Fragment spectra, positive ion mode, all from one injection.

dict(id="S1", precursor_mz=534.2722, charge="1+", mz=np.array([105.068, 131.050, 133.064, 155.069, 161.059, 163.077, 179.070, 193.085, 263.127, 291.098, 323.126, 393.168, 415.181, 425.192]), ab=np.array([11, 17, 10, 6, 46, 16, 20, 100, 10, 27, 24, 30, 8, 8]), ann=["", "C9H7O+", "C9H9O+", "", "C10H9O2+", "", "C10H11O3+", "C11H13O3+", "C15H19O4+", "", "", "", "", ""])
Call: C28H40NO9+; most likely C28H36O9 as [M+NH4]+. No structure assigned. Confidence 0.98. Observed at 6.2 min.

dict(id="S2", precursor_mz=295.2269, charge="1+", mz=np.array([67.056, 77.039, 79.055, 81.070, 91.054, 93.071, 95.087, 105.071, 107.086, 119.086, 121.101, 147.118, 207.132, 277.215]), ab=np.array([55, 78, 64, 100, 88, 100, 53, 63, 68, 81, 58, 53, 47, 52]), ann=["", "C6H5+", "C6H7+", "C6H9+", "C7H7+", "C7H9+", "", "C8H9+", "C8H11+", "C9H11+", "C9H13+", "C11H15+", "", "C18H29O2+ loss of H2O"])
Call: Composition C18H31O3+; not identified further. Confidence 1.00. Observed at 6.2 min.

dict(id="S3", precursor_mz=448.2324, charge="1+", mz=np.array([105.070, 107.085, 133.065, 151.074, 207.065, 279.122, 297.132]), ab=np.array([9, 5, 100, 12, 16, 15, 25]), ann=["C8H9+", "C8H11+", "C9H9O+", "", "C11H11O4+", "C15H19O5+", "C15H21O6+"])
Call: C24H34NO7+; most likely C24H30O7 as [M+NH4]+. No structure assigned. Confidence 0.96. Observed at 6.2 min.

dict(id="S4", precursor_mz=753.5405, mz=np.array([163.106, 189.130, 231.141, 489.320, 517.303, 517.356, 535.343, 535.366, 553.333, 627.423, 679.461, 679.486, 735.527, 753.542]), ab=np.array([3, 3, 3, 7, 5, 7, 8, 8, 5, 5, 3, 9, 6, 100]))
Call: No confident match or formula. Observed at 6.3 min.

dict(id="S5", precursor_mz=277.2162, charge="1+", mz=np.array([67.056, 77.040, 79.055, 91.056, 93.070, 95.087, 107.083, 109.099, 117.069, 119.086, 121.101, 131.086, 133.101, 277.214]), ab=np.array([38, 45, 100, 89, 68, 32, 39, 39, 48, 36, 36, 32, 76, 82]), ann=["", "C6H5+", "C6H7+", "", "C7H9+", "C7H11+", "", "", "C9H9+", "C9H11+", "C9H13+", "C10H11+", "C10H13+", "C18H29O2+ (precursor)"])
Call: Composition C18H29O2+; not identified further. Confidence 1.00. Observed at 6.3 min.

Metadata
Source given for the study: unidentified soil organisms
Mass spectrometer: TripleTOF 5600
Material: soil
Method: positive mode, TripleTOF 5600
Study: Nitrogen deposition soil samples
